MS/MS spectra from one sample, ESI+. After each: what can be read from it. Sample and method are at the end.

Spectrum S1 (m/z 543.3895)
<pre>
89.060 / 100
133.086 / 59
121.065 / 41 (C8H9O+)
85.102 / 27 (C6H13+)
165.091 / 26 (C10H13O2+)
305.247 / 23 (C20H33O2+)
261.221 / 21 (C18H29O+)
87.045 / 15 (C4H7O2+)
177.112 / 13
147.080 / 11 (C10H11O+)
209.117 / 10 (C12H17O3+)
403.233 / 7 (C20H35O8+)
93.070 / 6 (C7H9+)
306.251 / 6
262.225 / 5
90.063 / 5
135.081 / 4 (C9H11O+)
163.112 / 4 (C11H15O+)
134.089 / 4
149.096 / 4
359.206 / 4
91.055 / 3
122.068 / 3
131.070 / 3
166.094 / 3
83.086 / 2
315.180 / 2
119.086 / 2
349.273 / 2
227.127 / 2
191.107 / 2
</pre>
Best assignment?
Likely formula C30H54O8 ([M+H]+, ion C30H55O8+). RT 332 s.
Ranked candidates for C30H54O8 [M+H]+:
  CCCCCCCCCCc1ccc(OCCOCCOCCOCCOCCOCCOCCO)cc1 (in silico): 0.11
  none of these: 0.89

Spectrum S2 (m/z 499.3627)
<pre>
89.060 / 100
121.065 / 65 (C8H9O+)
133.086 / 60
165.091 / 38 (C10H13O2+)
85.102 / 30 (C6H13+)
305.247 / 22 (C20H33O2+)
261.221 / 20 (C18H29O+)
359.206 / 15 (C18H31O7+)
177.112 / 14
209.117 / 13 (C12H17O3+)
87.045 / 13 (C4H7O2+)
147.080 / 11 (C10H11O+)
93.070 / 9 (C7H9+)
122.068 / 6
306.251 / 6
315.180 / 5 (C16H27O6+)
90.064 / 5
166.094 / 5
262.225 / 5
360.210 / 4
134.089 / 4
135.080 / 4 (C9H11O+)
149.096 / 4
163.112 / 4
91.055 / 4
83.086 / 3
119.049 / 3
271.154 / 3
95.050 / 2
86.105 / 2
499.365 / 2 (C28H51O7+ precursor)
210.120 / 2
119.086 / 2
</pre>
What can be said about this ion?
Likely formula C28H50O7 ([M+H]+, ion C28H51O7+). RT 332 s.
Ranked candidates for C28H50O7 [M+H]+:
  CCCCCCCCCCc1ccc(OCCOCCOCCOCCOCCOCCO)cc1: 0.43
  none of these: 0.57

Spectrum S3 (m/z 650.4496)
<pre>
87.045 / 100 (C4H7O2+)
89.060 / 47 (C4H9O2+)
133.086 / 33
131.070 / 27 (C6H11O3+)
121.065 / 21 (C8H9O+)
175.097 / 21 (C8H15O4+)
184.073 / 14 (C9H12O4+•)
291.232 / 13 (C19H31O2+)
165.091 / 13 (C10H13O2+)
85.102 / 12 (C6H13+)
83.086 / 11 (C6H11+)
247.206 / 9 (C17H27O+)
177.114 / 8
271.154 / 6 (C14H23O5+)
147.080 / 6 (C10H11O+)
219.126 / 6
315.180 / 6 (C16H27O6+)
209.120 / 6
81.071 / 5 (C6H9+)
88.048 / 5
107.086 / 5 (C8H11+)
163.114 / 5
135.081 / 4 (C9H11O+)
93.070 / 4 (C7H9+)
149.096 / 4 (C10H13O+)
95.086 / 4 (C7H11+)
101.096 / 4
109.101 / 4
447.347 / 4
195.123 / 4
227.131 / 4
333.243 / 3
335.259 / 3
95.051 / 3
125.096 / 3
119.086 / 3
</pre>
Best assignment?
Level 4: C33H60O11 | [M+NH4]+. RT 318 s.

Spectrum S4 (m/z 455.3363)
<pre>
89.060 / 100
121.065 / 96 (C8H9O+)
133.086 / 65
165.091 / 55 (C10H13O2+)
315.180 / 48 (C16H27O6+)
85.102 / 37 (C6H13+)
209.117 / 22 (C12H17O3+)
261.221 / 17 (C18H29O+)
305.247 / 14 (C20H33O2+)
93.070 / 13 (C7H9+)
147.080 / 12 (C10H11O+)
122.068 / 10
316.184 / 10
177.112 / 9
87.045 / 9 (C4H7O2+)
166.094 / 7
271.153 / 6
227.127 / 5 (C12H19O4+)
134.089 / 5
90.064 / 4
91.055 / 4 (C7H7+)
135.081 / 4 (C9H11O+)
306.250 / 4
210.120 / 4
262.225 / 4
163.111 / 3
95.050 / 3
119.049 / 3
149.096 / 3
107.086 / 2
83.086 / 2
119.086 / 2
86.105 / 2
135.117 / 2
447.347 / 2
</pre>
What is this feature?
Likely formula C26H46O6 ([M+H]+, ion C26H47O6+). RT 332 s.

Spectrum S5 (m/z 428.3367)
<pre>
271.154 / 100 (C14H23O5+)
121.065 / 62 (C8H9O+)
89.060 / 50
165.091 / 41 (C10H13O2+)
85.102 / 30 (C6H13+)
133.086 / 27
272.157 / 18
209.117 / 11 (C12H17O3+)
177.112 / 7
93.070 / 7 (C7H9+)
122.068 / 7
411.310 / 7 (C24H43O5+ (loss of NH3))
147.080 / 5 (C10H11O+)
166.094 / 5
261.221 / 5
183.102 / 4 (C10H15O3+)
305.247 / 4
227.127 / 3
412.312 / 3
90.063 / 2
87.045 / 2
86.105 / 2
95.050 / 2
134.089 / 2
</pre>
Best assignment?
Composition C24H46NO5+; not identified further. RT 334 s.

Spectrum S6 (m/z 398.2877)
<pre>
227.128 / 100 (C12H19O4+)
121.065 / 98 (C8H9O+)
85.102 / 81 (C6H13+)
165.091 / 71 (C10H13O2+)
117.055 / 55 (C5H9O3+)
89.060 / 48
255.122 / 47 (C13H19O5+)
133.086 / 29
228.131 / 16
149.023 / 16 (C8H5O3+)
93.070 / 15 (C7H9+)
271.153 / 14 (C14H23O5+)
122.068 / 12
95.086 / 9 (C7H11+)
166.097 / 9
256.126 / 8
149.098 / 8
209.117 / 8 (C12H17O3+)
177.091 / 8 (C11H13O2+)
81.070 / 8 (C6H9+)
109.101 / 8 (C8H13+)
86.105 / 6
95.050 / 6 (C6H7O+)
147.080 / 6 (C10H11O+)
139.076 / 6 (C8H11O2+)
83.086 / 6 (C6H11+)
272.157 / 5
296.294 / 5
227.107 / 4
133.065 / 4 (C9H9O+)
91.055 / 4 (C7H7+)
247.205 / 4 (C17H27O+)
135.080 / 4 (C9H11O+)
127.148 / 4 (C9H19+)
118.058 / 4
183.102 / 4
</pre>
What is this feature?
Likely formula C22H36O5 ([M+NH4]+, ion C22H40NO5+). RT 340 s.

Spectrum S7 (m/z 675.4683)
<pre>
89.060 / 100 (C4H9O2+)
133.086 / 62
87.045 / 28 (C4H7O2+)
85.102 / 25 (C6H13+)
305.247 / 22 (C20H33O2+)
121.065 / 19 (C8H9O+)
261.221 / 18 (C18H29O+)
177.112 / 14 (C8H17O4+)
165.091 / 11 (C10H13O2+)
147.080 / 9 (C10H11O+)
131.070 / 9 (C6H11O3+)
149.096 / 5 (C10H13O+)
306.251 / 5
90.063 / 5
135.080 / 4 (C9H11O+)
209.117 / 4 (C12H17O3+)
175.096 / 4 (C8H15O4+)
163.112 / 4 (C11H15O+)
262.225 / 4
134.089 / 4
93.070 / 3
191.106 / 3
83.086 / 3
193.122 / 3
91.055 / 3
167.107 / 2
287.236 / 2
103.039 / 2
107.086 / 2
221.137 / 2
119.086 / 2
</pre>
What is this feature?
Composition C36H67O11+; not identified further. RT 330 s.

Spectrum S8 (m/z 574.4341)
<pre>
89.060 / 100
133.086 / 71
121.065 / 43 (C8H9O+)
85.102 / 27 (C6H13+)
165.091 / 25 (C10H13O2+)
177.112 / 22
87.045 / 19 (C4H7O2+)
403.232 / 18 (C20H35O8+)
149.096 / 17 (C10H13O+)
319.263 / 16
291.231 / 16 (C19H31O2+)
209.117 / 12 (C12H17O3+)
147.080 / 12 (C10H11O+)
557.405 / 12 (C31H57O8+ (loss of NH3))
275.237 / 11 (C19H31O+)
117.091 / 10 (C6H13O2+)
247.205 / 10 (C17H27O+)
193.123 / 8 (C12H17O2+)
135.081 / 8 (C9H11O+)
134.089 / 6
93.070 / 6 (C7H9+)
163.112 / 6 (C11H15O+)
131.071 / 6 (C6H11O3+)
431.265 / 5 (C22H39O8+)
404.237 / 5
529.372 / 5
90.063 / 5
320.267 / 4
558.408 / 4
166.094 / 4
122.068 / 4
447.345 / 4
191.107 / 4
363.287 / 4
175.112 / 4
292.235 / 4
</pre>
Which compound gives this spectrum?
Likely formula C31H56O8 ([M+NH4]+, ion C31H60NO8+). RT 340 s.
Ranked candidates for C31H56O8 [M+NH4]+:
  CCCCCCCCCCCc1ccc(OCCOCCOCCOCCOCCOCCOCCO)cc1 (in silico): 0.15
  none of these: 0.85

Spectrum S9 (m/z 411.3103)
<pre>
121.065 / 100 (C8H9O+)
89.060 / 71
271.154 / 61 (C14H23O5+)
165.091 / 54 (C10H13O2+)
85.102 / 40 (C6H13+)
133.086 / 31
209.117 / 13 (C12H17O3+)
93.070 / 13 (C7H9+)
272.157 / 12
122.068 / 10
147.080 / 7 (C10H11O+)
166.094 / 7
177.112 / 6
261.221 / 6 (C18H29O+)
87.045 / 6 (C4H7O2+)
305.247 / 5 (C20H33O2+)
183.102 / 5 (C10H15O3+)
95.050 / 4 (C6H7O+)
91.055 / 4 (C7H7+)
90.063 / 4
227.127 / 3
135.080 / 3
86.105 / 3
83.086 / 2
81.071 / 2
103.055 / 2
119.049 / 2
149.096 / 2
109.101 / 2
</pre>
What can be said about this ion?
Likely formula C24H42O5 ([M+H]+, ion C24H43O5+). RT 334 s.

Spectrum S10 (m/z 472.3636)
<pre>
315.180 / 100 (C16H27O6+)
89.060 / 86
121.065 / 76 (C8H9O+)
133.086 / 68
165.091 / 53 (C10H13O2+)
85.102 / 33 (C6H13+)
316.183 / 24
209.117 / 23 (C12H17O3+)
455.337 / 22 (C26H47O6+ (loss of NH3))
261.221 / 16
305.248 / 15
177.112 / 10
147.080 / 9 (C10H11O+)
93.070 / 9 (C7H9+)
456.340 / 8
122.068 / 8
166.094 / 7
87.045 / 6 (C4H7O2+)
271.154 / 5 (C14H23O5+)
227.128 / 5 (C12H19O4+)
134.089 / 5
90.064 / 5
262.225 / 4
306.251 / 4
163.112 / 3
210.120 / 3
86.105 / 3
91.055 / 3
149.096 / 3
83.086 / 2
135.081 / 2
103.040 / 2
119.049 / 2
95.050 / 2
</pre>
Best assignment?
Likely formula C26H46O6 ([M+NH4]+, ion C26H50NO6+). RT 332 s.

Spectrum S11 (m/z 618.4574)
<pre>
89.060 / 100
133.086 / 69
121.065 / 35 (C8H9O+)
87.045 / 28 (C4H7O2+)
85.102 / 27 (C6H13+)
165.091 / 21 (C10H13O2+)
177.112 / 19
117.091 / 18 (C6H13O2+)
291.232 / 18 (C19H31O2+)
618.454 / 17 (C33H64NO9+ precursor)
247.205 / 15 (C17H27O+)
319.263 / 14 (C21H35O2+)
147.081 / 12 (C10H11O+)
149.096 / 12 (C10H13O+)
275.237 / 9 (C19H31O+)
209.117 / 9 (C12H17O3+)
135.081 / 9 (C9H11O+)
103.076 / 9
131.070 / 8 (C6H11O3+)
95.086 / 7
163.112 / 7 (C11H15O+)
447.258 / 7
601.431 / 7 (C33H61O9+ (loss of NH3))
134.089 / 6
93.070 / 6 (C7H9+)
193.123 / 6 (C12H17O2+)
109.101 / 6
83.086 / 6
175.097 / 6 (C8H15O4+)
90.064 / 5
292.235 / 5
119.086 / 5 (C9H11+)
447.346 / 5
107.086 / 5
91.055 / 5 (C7H7+)
81.070 / 4
</pre>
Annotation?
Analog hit: Nonoxynol-9 | CCCCCCCCCc1ccc(OCCOCCOCCOCCOCCOCCOCCOCCOCCO)cc1 | [M+NH4]+ | delta -15.9949 | -O. 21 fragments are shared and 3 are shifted. Formula C33H60O9, [M+NH4]+. The link is tentative. RT 341 s.

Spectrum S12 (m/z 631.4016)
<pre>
89.060 / 100 (C4H9O2+)
103.039 / 85 (C4H7O3+)
133.086 / 67
87.045 / 54 (C4H7O2+)
121.065 / 31 (C8H9O+)
85.102 / 27 (C6H13+)
291.232 / 26 (C19H31O2+)
247.206 / 22 (C17H27O+)
131.070 / 18 (C6H11O3+)
165.091 / 17 (C10H13O2+)
177.112 / 15 (C8H17O4+)
147.081 / 14 (C10H11O+)
147.065 / 9 (C6H11O4+)
149.096 / 9 (C10H13O+)
135.081 / 9 (C9H11O+)
175.097 / 8 (C8H15O4+)
305.247 / 7 (C20H33O2+)
209.117 / 7 (C12H17O3+)
191.091 / 7 (C8H15O5+)
261.221 / 6 (C18H29O+)
163.112 / 6 (C11H15O+)
292.235 / 5
90.064 / 5
93.070 / 5 (C7H9+)
447.348 / 5 (C28H47O4+)
235.115 / 5
248.209 / 5
83.086 / 4 (C6H11+)
349.237 / 4 (C21H33O4+)
134.090 / 4
103.076 / 4 (C5H11O2+)
163.097 / 4
119.086 / 4
104.043 / 4
121.086 / 4
207.123 / 3
</pre>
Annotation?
Likely formula C33H58O11 ([M+H]+, ion C33H59O11+). RT 327 s.
Ranked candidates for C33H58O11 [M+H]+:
  CCCCCCCCCc1ccc(OCCOCCOCCOCCOCCOCCOCCOCCOCC(=O)O)cc1 (in silico): 0.20
  none of these: 0.80

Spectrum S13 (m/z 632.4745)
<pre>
89.060 / 100
133.086 / 78
87.045 / 37 (C4H7O2+)
121.065 / 25 (C8H9O+)
177.112 / 24
85.102 / 20 (C6H13+)
291.231 / 17 (C19H31O2+)
165.091 / 14 (C10H13O2+)
333.278 / 13 (C22H37O2+)
247.205 / 12 (C17H27O+)
147.080 / 12 (C10H11O+)
163.112 / 10 (C11H15O+)
207.138 / 10 (C13H19O2+)
131.070 / 9 (C6H11O3+)
289.252 / 9 (C20H33O+)
617.425 / 8
149.096 / 8 (C10H13O+)
135.080 / 7 (C9H11O+)
615.446 / 7 (C34H63O9+ (loss of NH3))
209.117 / 5 (C12H17O3+)
175.097 / 5 (C8H15O4+)
489.306 / 5 (C25H45O9+)
134.089 / 4
334.282 / 4
119.049 / 4 (C8H7O+)
221.138 / 4
447.258 / 4
191.107 / 3 (C12H15O2+)
90.063 / 3
117.091 / 3
616.451 / 3
335.256 / 3
93.070 / 3 (C7H9+)
273.222 / 3 (C19H29O+)
235.133 / 3
251.164 / 3
</pre>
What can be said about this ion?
Level 3: related to the [M+NH4]+ ion of Nonoxynol-9, CCCCCCCCCc1ccc(OCCOCCOCCOCCOCCOCCOCCOCCOCCO)cc1, with +CH2 -O (-1.9793 Da). 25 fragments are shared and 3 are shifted. Likely C34H62O9, observed as [M+NH4]+. The formula is firmer than the structure. RT 344 s.

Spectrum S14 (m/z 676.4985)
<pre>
89.060 / 100
133.086 / 73
87.045 / 38 (C4H7O2+)
177.112 / 23
121.065 / 21 (C8H9O+)
85.102 / 20 (C6H13+)
291.232 / 14 (C19H31O2+)
333.278 / 11 (C22H37O2+)
147.080 / 11 (C10H11O+)
131.070 / 11 (C6H11O3+)
247.206 / 11 (C17H27O+)
165.091 / 10 (C10H13O2+)
163.112 / 9 (C11H15O+)
289.252 / 9 (C20H33O+)
149.096 / 7 (C10H13O+)
207.138 / 7 (C13H19O2+)
135.081 / 6 (C9H11O+)
175.097 / 5 (C8H15O4+)
659.474 / 5 (C36H67O10+ (loss of NH3))
107.086 / 5
661.454 / 4
117.091 / 4
119.049 / 4 (C8H7O+)
90.063 / 4
209.117 / 4 (C12H17O3+)
134.089 / 4
95.086 / 3
191.106 / 3 (C12H15O2+)
221.138 / 3
533.333 / 3 (C27H49O10+)
93.070 / 3 (C7H9+)
119.086 / 3 (C9H11+)
81.071 / 3
109.101 / 3
273.221 / 3 (C19H29O+)
447.345 / 3
</pre>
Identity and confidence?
Level 3: related to the [M+NH4]+ ion of Nonoxynol-9, CCCCCCCCCc1ccc(OCCOCCOCCOCCOCCOCCOCCOCCOCCO)cc1, with +C3H6 (+42.0470 Da). (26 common, 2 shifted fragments) So [M+NH4]+ of C36H66O10. Treat the relationship as a lead only. RT 343 s.

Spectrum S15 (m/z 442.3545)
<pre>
89.060 / 100
271.154 / 96 (C14H23O5+)
121.065 / 64 (C8H9O+)
133.086 / 60
347.316 / 44 (C20H43O4+ (loss of C5H5NO))
151.098 / 40 (C9H13NO+•)
165.091 / 35 (C10H13O2+)
442.355 / 30 (C25H48NO5+ precursor)
85.102 / 25 (C6H13+)
95.087 / 19
272.162 / 18
315.185 / 15
397.302 / 14
122.070 / 12
83.087 / 12
209.120 / 11
109.103 / 11
93.071 / 11
81.071 / 11
425.346 / 6
87.045 / 6 (C4H7O2+)
239.182 / 6
119.087 / 6 (C9H11+)
107.086 / 5 (C8H11+)
121.102 / 5 (C9H13+)
135.118 / 5 (C10H15+)
147.082 / 5
199.074 / 5
85.077 / 5
166.096 / 5
97.066 / 5 (C6H9O+)
90.064 / 4
399.258 / 4
177.113 / 4
143.072 / 4
149.133 / 4
</pre>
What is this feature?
Composition C25H48NO5+; not identified further. RT 363 s.

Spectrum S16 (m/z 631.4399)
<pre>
89.060 / 100
133.086 / 63
85.102 / 27 (C6H13+)
121.065 / 25 (C8H9O+)
305.247 / 24 (C20H33O2+)
87.045 / 24 (C4H7O2+)
261.221 / 20 (C18H29O+)
177.112 / 15
165.091 / 14 (C10H13O2+)
147.080 / 11 (C10H11O+)
131.070 / 7 (C6H11O3+)
306.251 / 6
149.096 / 6 (C10H13O+)
209.117 / 6 (C12H17O3+)
135.081 / 5 (C9H11O+)
262.224 / 5
134.089 / 4
163.112 / 4 (C11H15O+)
83.086 / 4
93.070 / 4
175.097 / 4
90.064 / 4
91.055 / 3
191.107 / 3
119.086 / 3
193.123 / 2
287.237 / 2
349.274 / 2
122.068 / 2
211.133 / 2
221.137 / 2
107.086 / 2
</pre>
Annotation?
Composition C34H63O10+; not identified further. RT 331 s.

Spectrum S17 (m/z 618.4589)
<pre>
89.060 / 100
133.086 / 80
87.045 / 42 (C4H7O2+)
177.112 / 27
85.102 / 27 (C6H13+)
618.457 / 26 (C33H64NO9+ precursor)
121.065 / 25 (C8H9O+)
291.232 / 21 (C19H31O2+)
165.091 / 17 (C10H13O2+)
85.077 / 16
247.207 / 16 (C17H27O+)
117.092 / 13
573.410 / 13
147.082 / 11
81.071 / 11
112.089 / 10
523.430 / 10
115.077 / 10
117.020 / 9
209.120 / 9
131.072 / 9
135.081 / 8 (C9H11O+)
494.450 / 5
447.267 / 5
538.478 / 5
134.091 / 5
227.129 / 4 (C12H19O4+)
110.072 / 4
83.087 / 4 (C6H11+)
101.061 / 4 (C5H9O2+)
283.179 / 4
90.064 / 4
248.213 / 4
87.093 / 4
97.102 / 4
292.239 / 4
</pre>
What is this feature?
Composition C33H64NO9+; not identified further. RT 368 s.

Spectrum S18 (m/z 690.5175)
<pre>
89.060 / 100
133.086 / 73
87.045 / 25 (C4H7O2+)
121.065 / 24 (C8H9O+)
177.114 / 21
85.102 / 20 (C6H13+)
147.080 / 15 (C10H11O+)
135.080 / 14 (C9H11O+)
347.295 / 13 (C23H39O2+)
221.155 / 12
165.091 / 9 (C10H13O2+)
131.071 / 8 (C6H11O3+)
177.129 / 8
117.091 / 7
149.096 / 7 (C10H13O+)
690.522 / 7 (C37H72NO10+ precursor)
119.049 / 6 (C8H7O+)
547.348 / 6 (C28H51O10+)
291.231 / 5 (C19H31O2+)
303.268 / 5 (C21H35O+)
175.098 / 5
247.206 / 5 (C17H27O+)
83.086 / 5
81.071 / 5
673.488 / 5 (C37H69O10+ (loss of NH3))
163.112 / 5 (C11H15O+)
261.221 / 5
95.086 / 5
101.060 / 4
134.089 / 4
348.298 / 4
115.076 / 4
119.086 / 4 (C9H11+)
93.070 / 4 (C7H9+)
90.064 / 4
109.101 / 4
</pre>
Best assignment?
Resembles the [M+NH4]+ spectrum of Nonoxynol-9 (CCCCCCCCCc1ccc(OCCOCCOCCOCCOCCOCCOCCOCCOCCO)cc1, m/z 634.4525); the precursor differs by +C4H8. (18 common, 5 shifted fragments) Formula C37H68O10, [M+NH4]+. The scaffold is a hypothesis. RT 347 s.

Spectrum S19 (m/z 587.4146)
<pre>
89.060 / 100
133.086 / 63
121.065 / 32 (C8H9O+)
85.102 / 28 (C6H13+)
305.247 / 25 (C20H33O2+)
261.221 / 21 (C18H29O+)
165.091 / 19 (C10H13O2+)
87.045 / 19 (C4H7O2+)
177.112 / 15
147.080 / 11 (C10H11O+)
209.117 / 6 (C12H17O3+)
306.250 / 6
131.070 / 6 (C6H11O3+)
149.096 / 6 (C10H13O+)
262.225 / 5
135.081 / 5 (C9H11O+)
163.112 / 5 (C11H15O+)
90.064 / 4
93.070 / 4 (C7H9+)
134.089 / 4
91.055 / 3
191.106 / 3
122.068 / 3
287.237 / 3
83.086 / 2
403.233 / 2
349.272 / 2
447.259 / 2
166.094 / 2
119.049 / 2
</pre>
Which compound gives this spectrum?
Composition C32H59O9+; not identified further. RT 332 s.

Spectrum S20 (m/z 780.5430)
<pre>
89.060 / 100 (C4H9O2+)
133.086 / 70
87.045 / 31 (C4H7O2+)
305.247 / 24 (C20H33O2+)
85.102 / 22 (C6H13+)
177.112 / 21 (C8H17O4+)
261.221 / 20 (C18H29O+)
121.065 / 14 (C8H9O+)
131.070 / 11 (C6H11O3+)
147.080 / 10 (C10H11O+)
165.091 / 8 (C10H13O2+)
175.097 / 7 (C8H15O4+)
306.251 / 6
149.096 / 6 (C10H13O+)
780.550 / 5 (C40H78NO13+ precursor)
134.089 / 5
90.063 / 5
262.225 / 4
163.112 / 4 (C11H15O+)
349.274 / 4
287.236 / 4
763.521 / 4
135.081 / 4
221.138 / 4
209.117 / 3
103.039 / 3
83.086 / 3
191.106 / 3
93.070 / 3
447.347 / 3
193.123 / 3
211.132 / 2
117.091 / 2
764.524 / 2
91.055 / 2
235.133 / 2
</pre>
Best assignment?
Likely formula C40H74O13 ([M+NH4]+, ion C40H78NO13+). RT 329 s.
Ranked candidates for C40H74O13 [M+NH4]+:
  CCCCCCCCCCc1ccc(OCCOCCOCCOCCOCCOCCOCCOCCOCCOCCOCCOCCO)cc1 (in silico): 0.13
  none of these: 0.87

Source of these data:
Listed for the study as a whole: Homo sapiens, environmental samples
MS platform: Orbitrap (Q-Exactive)
Study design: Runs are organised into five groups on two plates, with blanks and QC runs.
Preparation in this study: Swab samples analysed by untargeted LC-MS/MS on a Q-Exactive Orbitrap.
Sample metadata: material: swab
MassIVE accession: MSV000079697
